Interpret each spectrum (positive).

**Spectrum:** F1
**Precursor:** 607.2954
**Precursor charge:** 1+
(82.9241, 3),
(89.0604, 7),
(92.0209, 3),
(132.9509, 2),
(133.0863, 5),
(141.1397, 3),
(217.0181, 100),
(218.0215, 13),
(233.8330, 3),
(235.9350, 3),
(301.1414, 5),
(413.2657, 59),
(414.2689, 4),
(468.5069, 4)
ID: No annotation. tR 10.8 min.

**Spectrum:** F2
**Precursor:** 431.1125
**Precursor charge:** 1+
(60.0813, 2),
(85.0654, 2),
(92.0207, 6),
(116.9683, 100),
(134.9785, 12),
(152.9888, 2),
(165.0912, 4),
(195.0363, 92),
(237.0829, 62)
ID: Unassigned. tR 11.4 min.

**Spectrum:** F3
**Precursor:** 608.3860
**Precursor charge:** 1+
(87.0444, 8) (C4H7O2+),
(89.0604, 100) (C4H9O2+),
(116.9682, 8),
(133.0864, 39) (C6H13O3+),
(178.8975, 8),
(195.0373, 7),
(217.0185, 95),
(218.0206, 8),
(393.0359, 24),
(413.2660, 47),
(414.2707, 27) (C18H40NO9+),
(566.5543, 9),
(591.3599, 17) (C26H55O14+ (loss of NH3)),
(608.3823, 14) (C26H58NO14+ precursor)
ID: Composition C26H58NO14+; not identified further. Class: Organooxygen compounds. (p = 0.94). tR 11.5 min.

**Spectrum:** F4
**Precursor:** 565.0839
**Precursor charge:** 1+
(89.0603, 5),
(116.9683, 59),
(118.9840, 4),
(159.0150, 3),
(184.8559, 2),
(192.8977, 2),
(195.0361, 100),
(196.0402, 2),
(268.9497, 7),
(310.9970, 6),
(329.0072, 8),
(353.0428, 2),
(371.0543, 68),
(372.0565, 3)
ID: Unassigned. tR 11.5 min.

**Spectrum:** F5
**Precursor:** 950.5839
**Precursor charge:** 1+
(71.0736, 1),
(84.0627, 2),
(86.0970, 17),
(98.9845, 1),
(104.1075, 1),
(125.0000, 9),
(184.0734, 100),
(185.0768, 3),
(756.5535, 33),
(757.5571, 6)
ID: Not annotated. tR 11.8 min.

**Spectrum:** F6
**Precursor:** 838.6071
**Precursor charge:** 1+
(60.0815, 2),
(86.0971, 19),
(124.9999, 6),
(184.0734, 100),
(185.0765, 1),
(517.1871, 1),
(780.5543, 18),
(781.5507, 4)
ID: No confident match or formula. tR 12.1 min.

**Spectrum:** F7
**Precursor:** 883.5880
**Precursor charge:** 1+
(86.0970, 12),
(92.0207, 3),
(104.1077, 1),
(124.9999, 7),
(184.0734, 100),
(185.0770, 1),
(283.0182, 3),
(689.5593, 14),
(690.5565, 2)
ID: No annotation. tR 12.1 min.

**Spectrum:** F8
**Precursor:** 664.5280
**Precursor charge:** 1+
(60.0812, 1),
(74.8947, 1),
(86.0971, 14) (C5H12N+),
(88.9461, 1),
(124.9994, 9) (C2H6O4P+),
(184.0733, 100) (C5H15NO4P+),
(664.5287, 15) (C36H75NO7P+ precursor)
ID: [M+H]+ of PC O-28:0, C36H74NO7P (rule-based lipid annotation). tR 12.3 min.

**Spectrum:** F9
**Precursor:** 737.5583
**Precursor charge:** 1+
(73.0291, 9) (C3H5O2+),
(86.0970, 46) (C5H12N+),
(92.0224, 21),
(146.9820, 47) (C2H5NaO4P+),
(184.0739, 23),
(374.9117, 5),
(436.5187, 6),
(486.8229, 5),
(498.7697, 6),
(554.4915, 100) (C35H65NNaO2+),
(555.4954, 20),
(578.8878, 5),
(678.4864, 40) (C37H70NNaO6P+ (loss of C3H9N)),
(737.5585, 88) (C40H79N2NaO6P+ precursor)
ID: C40H79N2NaO6P+; most likely C40H79N2O6P as [M+Na]+. No structure assigned. (p = 0.96). tR 12.4 min.

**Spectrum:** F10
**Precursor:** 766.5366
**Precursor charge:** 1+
(57.0707, 7) (C4H9+),
(67.0551, 11) (C5H7+),
(71.0863, 8) (C5H11+),
(81.0706, 15) (C6H9+),
(86.0971, 56) (C5H12N+),
(95.0861, 14) (C7H11+),
(109.1017, 8) (C8H13+),
(125.0000, 6),
(146.9818, 100) (C2H5NaO4P+),
(184.0734, 64),
(561.4881, 13) (C34H66NaO4+),
(583.4700, 24),
(707.4612, 15),
(766.5360, 78) (C41H78NNaO8P+ precursor)
ID: C41H78NNaO8P+; most likely C41H78NO8P as [M+Na]+. No structure assigned. Class: Glycerophospholipids. (p = 0.99). tR 12.8 min.

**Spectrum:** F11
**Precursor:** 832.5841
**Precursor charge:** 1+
(60.0816, 4),
(71.0737, 1),
(86.0970, 21) (C5H12N+),
(104.1072, 1),
(124.9999, 11) (C2H6O4P+),
(146.9816, 3),
(184.0732, 100) (C5H15NO4P+),
(185.0770, 2),
(832.5826, 9) (C48H83NO8P+ precursor)
ID: Lipid PC 40:7 (C48H82NO8P, [M+H]+); chains and positions are not fixed. (p = 0.93). tR 12.9 min.

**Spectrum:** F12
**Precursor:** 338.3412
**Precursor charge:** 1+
(57.0706, 25) (C4H9+),
(67.0547, 9) (C5H7+),
(69.0706, 41) (C5H9+),
(71.0864, 11) (C5H11+),
(81.0705, 12) (C6H9+),
(83.0861, 41) (C6H11+),
(93.0703, 12) (C7H9+),
(95.0861, 12) (C7H11+),
(97.1017, 37) (C7H13+),
(114.0918, 10) (C6H12NO+),
(123.0242, 14),
(303.3044, 9),
(321.3162, 12) (C22H41O+ (loss of NH3)),
(338.3410, 100) (C22H44NO+ precursor)
ID: Lipid FA 22:1 amide (C22H43NO, [M+H]+); chains and positions are not fixed. (p = 0.91). tR 13.1 min.

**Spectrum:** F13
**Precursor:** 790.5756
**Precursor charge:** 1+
(60.0817, 4),
(86.0970, 21) (C5H12N+),
(92.0227, 3),
(104.1074, 2),
(124.9999, 11) (C2H6O4P+),
(146.9821, 3),
(184.0734, 100) (C5H15NO4P+),
(185.0772, 1),
(649.5200, 1),
(725.5497, 1),
(790.5750, 9) (C46H81NO7P+ precursor)
ID: Lipid PC O-38:7 (C46H80NO7P, [M+H]+); chains and positions are not fixed. (p = 0.94). tR 13.2 min.

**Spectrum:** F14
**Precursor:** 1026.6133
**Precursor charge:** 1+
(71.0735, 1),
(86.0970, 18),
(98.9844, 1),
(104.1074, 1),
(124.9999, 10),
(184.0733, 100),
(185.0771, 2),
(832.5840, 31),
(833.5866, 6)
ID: Not annotated. tR 13.2 min.

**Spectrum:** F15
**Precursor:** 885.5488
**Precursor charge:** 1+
(67.0550, 11) (C5H7+),
(71.0864, 5) (C5H11+),
(81.0706, 11) (C6H9+),
(85.1020, 3),
(95.0860, 11) (C7H11+),
(104.1078, 5),
(109.1017, 5) (C8H13+),
(184.0737, 9),
(203.0524, 7) (C6H12NaO6+),
(265.0088, 4) (C6H11NaO8P+),
(283.0190, 100) (C6H13NaO9P+),
(603.5381, 8) (C39H71O4+),
(625.5165, 6),
(885.5458, 45) (C45H83NaO13P+ precursor)
ID: C45H83NaO13P+; most likely C45H83O13P as [M+Na]+. No structure assigned. Class: Glycerophospholipids. (p = 0.97). tR 13.9 min.

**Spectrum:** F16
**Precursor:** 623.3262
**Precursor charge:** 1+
(57.0707, 17) (C4H9+),
(83.0498, 44) (C5H7O+),
(117.0102, 100),
(147.0205, 11) (C5H8O3P+),
(147.0805, 7) (C10H11O+),
(147.1171, 7) (C11H15+),
(159.0203, 17) (C6H8O3P+),
(165.0310, 21) (C5H10O4P+),
(211.0521, 7) (C10H12O3P+),
(215.0833, 6) (C10H16O3P+),
(353.1878, 8),
(361.0966, 17),
(417.1586, 51),
(623.3258, 49) (C33H53O7P2+ precursor)
ID: Composition C33H53O7P2+; not identified further. This ion alone may not settle the call. (p = 0.92). tR 14.2 min.

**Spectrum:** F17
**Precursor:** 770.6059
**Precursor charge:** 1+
(57.0707, 17) (C4H9+),
(67.0550, 21) (C5H7+),
(71.0863, 23) (C5H11+),
(79.0549, 14) (C6H7+),
(81.0705, 23) (C6H9+),
(91.0548, 24) (C7H7+),
(95.0860, 27) (C7H11+),
(105.0703, 14) (C8H9+),
(119.0857, 15) (C9H11+),
(184.0733, 85) (C5H15NO4P+),
(341.3049, 24),
(342.3084, 25),
(628.5383, 100),
(629.5415, 55) (C40H71NO4+•)
ID: Lipid: PC O-36:3 (C44H84NO7P, [M+H]+). tR 14.9 min.

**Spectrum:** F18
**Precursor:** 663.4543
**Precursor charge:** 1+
(55.0296, 6),
(57.0702, 15),
(251.0467, 4),
(327.0779, 48),
(383.1407, 50),
(439.2033, 57),
(440.2068, 5),
(495.2662, 100) (C30H40O4P+),
(496.2693, 13),
(551.3290, 33) (C34H48O4P+),
(552.3309, 5),
(607.3910, 45),
(608.3953, 7),
(663.4538, 48) (C42H64O4P+ precursor)
ID: [M+H]+ of Tris(2,4-di-tert-butylphenyl)phosphate (C42H63O4P); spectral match. CC(C)(C)c1ccc(OP(=O)(Oc2ccc(C(C)(C)C)cc2C(C)(C)C)Oc2ccc(C(C)(C)C)cc2C(C)(C)C)c(C(C)(C)C)c1. (Organic acids and derivatives > Organic phosphoric acids and derivatives). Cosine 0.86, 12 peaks. tR 15.0 min.

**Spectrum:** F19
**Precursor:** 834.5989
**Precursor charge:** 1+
(67.0550, 6) (C5H7+),
(71.0737, 7),
(71.0863, 5) (C5H11+),
(81.0706, 7) (C6H9+),
(86.0971, 57) (C5H12N+),
(93.0704, 6) (C7H9+),
(95.0861, 7) (C7H11+),
(125.0001, 11),
(146.9818, 79) (C2H5NaO4P+),
(184.0734, 100),
(629.5509, 6),
(651.5322, 19),
(775.5255, 12) (C43H77NaO8P+ (loss of C3H9N)),
(834.5986, 59) (C46H86NNaO8P+ precursor)
ID: Composition C46H86NNaO8P+; not identified further. Class: Glycerophospholipids. (p = 0.90). tR 15.1 min.

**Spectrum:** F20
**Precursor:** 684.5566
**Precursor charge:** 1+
(67.0551, 38) (C5H7+),
(69.0707, 31) (C5H9+),
(79.0550, 19) (C6H7+),
(81.0706, 46) (C6H9+),
(83.0863, 17) (C6H11+),
(93.0703, 20) (C7H9+),
(95.0861, 46) (C7H11+),
(105.0704, 14) (C8H9+),
(107.0862, 16) (C8H11+),
(109.1021, 19) (C8H13+),
(337.2740, 100) (C21H37O3+),
(339.2891, 32),
(387.2890, 13),
(429.0894, 13)
ID: C43H74NO5+; most likely C43H70O5 as [M+NH4]+. No structure assigned. Class: Glycerolipids. (p = 0.98). tR 15.1 min.

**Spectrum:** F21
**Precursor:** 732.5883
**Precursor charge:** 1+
(60.0816, 3),
(71.0737, 1),
(86.0971, 16) (C5H12N+),
(104.1075, 1),
(125.0000, 9) (C2H6O4P+),
(184.0734, 100) (C5H15NO4P+),
(185.0768, 2),
(591.5354, 2),
(732.5912, 10) (C41H83NO7P+ precursor)
ID: Lipid: PC O-33:1 (C41H82NO7P, [M+H]+). tR 15.2 min.

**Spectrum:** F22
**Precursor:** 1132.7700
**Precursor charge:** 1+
(81.0704, 6) (C6H9+),
(82.0659, 11) (C5H8N+),
(250.2529, 8) (C17H32N+),
(252.2685, 8) (C17H34N+),
(262.2529, 100) (C18H32N+),
(263.2564, 6),
(264.2684, 73),
(280.2638, 12) (C18H34NO+),
(282.2791, 8),
(610.5926, 10),
(628.6030, 52),
(629.6108, 9) (C39H81O5+),
(952.6984, 10) (C50H98NO15+),
(1114.7573, 22)
ID: C60H110NO18+; most likely C60H109NO18 as [M+H]+. No structure assigned. Class: Sphingolipids. (p = 0.98). tR 15.2 min.
Possible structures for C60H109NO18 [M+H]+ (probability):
- CCCCCCCCC=CCCCCCCCCCCCCCC(=O)NC(COC1OC(CO)C(OC2OC(CO)C(OC3OC(CO)C(O)C(O)C3O)C(O)C2O)C(O)C1O)C(O)C=CCCC=CCCCCCCCCC (in silico) (13%)
- other (87%)

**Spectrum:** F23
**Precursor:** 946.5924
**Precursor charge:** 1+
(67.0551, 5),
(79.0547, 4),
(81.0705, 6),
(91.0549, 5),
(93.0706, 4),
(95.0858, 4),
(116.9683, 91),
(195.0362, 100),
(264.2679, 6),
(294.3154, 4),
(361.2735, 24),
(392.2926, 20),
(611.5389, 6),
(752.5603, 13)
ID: Not annotated. tR 15.2 min.

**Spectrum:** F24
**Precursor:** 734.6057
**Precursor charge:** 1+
(60.0816, 3),
(71.0736, 1),
(86.0971, 16) (C5H12N+),
(104.1074, 2),
(125.0000, 9) (C2H6O4P+),
(184.0734, 100) (C5H15NO4P+),
(185.0769, 3),
(283.2634, 1),
(734.6052, 10) (C41H85NO7P+ precursor)
ID: Level 3: PC O-33:0 | C41H84NO7P | [M+H]+. tR 15.3 min.

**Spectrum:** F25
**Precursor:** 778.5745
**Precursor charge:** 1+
(67.0550, 22) (C5H7+),
(79.0549, 17) (C6H7+),
(81.0705, 20) (C6H9+),
(86.0970, 18) (C5H12N+),
(91.0547, 18) (C7H7+),
(93.0704, 17) (C7H9+),
(95.0860, 18) (C7H11+),
(105.0704, 11) (C8H9+),
(184.0734, 100) (C5H15NO4P+),
(185.0768, 18),
(361.2731, 28),
(387.2891, 48),
(392.2926, 20) (C24H40O4+•),
(418.3086, 20) (C22H45NO4P+)
ID: Composition C45H81NO7P+; not identified further. Class: Glycerophospholipids. (p = 0.99). tR 15.3 min.

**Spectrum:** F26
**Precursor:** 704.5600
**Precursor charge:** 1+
(57.0344, 11) (C3H5O+),
(57.0707, 33) (C4H9+),
(69.0706, 23) (C5H9+),
(71.0863, 37) (C5H11+),
(81.0707, 9) (C6H9+),
(83.0862, 20) (C6H11+),
(85.1019, 27) (C6H13+),
(86.0970, 8) (C5H12N+),
(92.0227, 10),
(95.0861, 8) (C7H11+),
(97.1016, 16) (C7H13+),
(184.0734, 66) (C5H15NO4P+),
(563.5402, 100) (C37H71O3+),
(564.5407, 19)
ID: Composition C39H79NO7P+; not identified further. Class: Glycerophospholipids. (p = 0.93). tR 15.3 min.

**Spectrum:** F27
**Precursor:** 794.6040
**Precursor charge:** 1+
(67.0550, 10) (C5H7+),
(69.0343, 12) (C4H5O+),
(69.0706, 10) (C5H9+),
(81.0705, 12) (C6H9+),
(86.0971, 74) (C5H12N+),
(95.0860, 12) (C7H11+),
(124.9999, 13),
(146.9817, 87) (C2H5NaO4P+),
(184.0734, 100),
(307.2989, 11) (C19H40NaO+),
(612.5688, 48),
(735.5308, 17) (C41H77NaO7P+ (loss of C3H9N)),
(736.5587, 16),
(794.6039, 67) (C44H86NNaO7P+ precursor)
ID: Composition C44H86NNaO7P+; not identified further. Class: Glycerophospholipids. This ion alone may not settle the call. (p = 0.95). tR 15.6 min.

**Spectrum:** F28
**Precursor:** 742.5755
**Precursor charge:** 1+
(67.0551, 15) (C5H7+),
(69.0707, 13) (C5H9+),
(81.0706, 21) (C6H9+),
(83.0861, 11) (C6H11+),
(86.0971, 19) (C5H12N+),
(93.0702, 7) (C7H9+),
(95.0861, 22) (C7H11+),
(109.1016, 12) (C8H13+),
(124.9998, 10) (C2H6O4P+),
(184.0734, 100) (C5H15NO4P+),
(308.3311, 8),
(337.2740, 65) (C21H37O3+),
(406.3083, 27) (C25H42O4+•),
(742.5734, 20) (C42H81NO7P+ precursor)
ID: Composition C42H81NO7P+; not identified further. Class: Glycerophospholipids. (p = 0.94). tR 15.7 min.

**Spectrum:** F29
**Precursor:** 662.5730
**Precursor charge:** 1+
(67.0550, 39) (C5H7+),
(69.0707, 33) (C5H9+),
(81.0706, 52) (C6H9+),
(83.0862, 28) (C6H11+),
(93.0705, 30) (C7H9+),
(95.0860, 57) (C7H11+),
(327.0776, 35),
(339.2894, 100),
(363.2892, 51),
(383.1394, 30),
(439.2032, 35),
(495.2671, 63),
(607.3909, 28),
(627.5369, 52) (C41H71O4+ (loss of H2O + NH3))
ID: Head-group and chain ions give diacylglycerol: DG 18:1_20:3, C41H72O5, [M+NH4]+. tR 15.7 min.

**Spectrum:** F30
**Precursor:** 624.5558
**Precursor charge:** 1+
(67.0551, 32) (C5H7+),
(69.0706, 24) (C5H9+),
(71.0862, 13) (C5H11+),
(81.0706, 57) (C6H9+),
(83.0861, 30) (C6H11+),
(95.0860, 61) (C7H11+),
(97.1015, 19) (C7H13+),
(109.1017, 38) (C8H13+),
(225.0427, 13),
(239.0943, 17),
(327.2894, 100),
(337.2736, 87),
(589.5192, 85),
(590.5212, 15)
ID: Level 3: DG 17:0_18:2 | C38H70O5 | [M+NH4]+. tR 15.7 min.

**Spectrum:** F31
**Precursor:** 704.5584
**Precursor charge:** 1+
(57.0708, 18) (C4H9+),
(67.0551, 8) (C5H7+),
(69.0706, 7) (C5H9+),
(71.0863, 19) (C5H11+),
(81.0706, 12) (C6H9+),
(83.0863, 7) (C6H11+),
(85.1017, 12) (C6H13+),
(95.0860, 13) (C7H11+),
(109.1015, 8) (C8H13+),
(184.0735, 60) (C5H15NO4P+),
(313.2739, 100) (C19H37O3+),
(392.2924, 35),
(563.5391, 8),
(704.5544, 11) (C39H79NO7P+ precursor)
ID: Composition C39H79NO7P+; not identified further. Class: Glycerophospholipids. (p = 0.99). tR 15.8 min.

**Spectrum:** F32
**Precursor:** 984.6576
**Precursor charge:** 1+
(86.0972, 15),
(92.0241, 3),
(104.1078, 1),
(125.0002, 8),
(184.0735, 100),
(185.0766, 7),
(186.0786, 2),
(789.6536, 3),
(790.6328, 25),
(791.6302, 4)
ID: No annotation. tR 15.9 min.

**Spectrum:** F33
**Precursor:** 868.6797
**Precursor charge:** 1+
(86.0970, 19) (C5H12N+),
(125.0000, 10) (C2H6O4P+),
(184.0734, 100) (C5H15NO4P+),
(185.0770, 3),
(868.6798, 11) (C50H95NO8P+ precursor)
ID: C50H95NO8P+; most likely C50H94NO8P as [M+H]+. No structure assigned. Class: Glycerophospholipids. (p = 0.94). tR 16.0 min.

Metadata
Instrument: Q-Exactive MS
Study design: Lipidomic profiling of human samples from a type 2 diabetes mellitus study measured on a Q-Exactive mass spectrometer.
Run type: pooled QC
Study: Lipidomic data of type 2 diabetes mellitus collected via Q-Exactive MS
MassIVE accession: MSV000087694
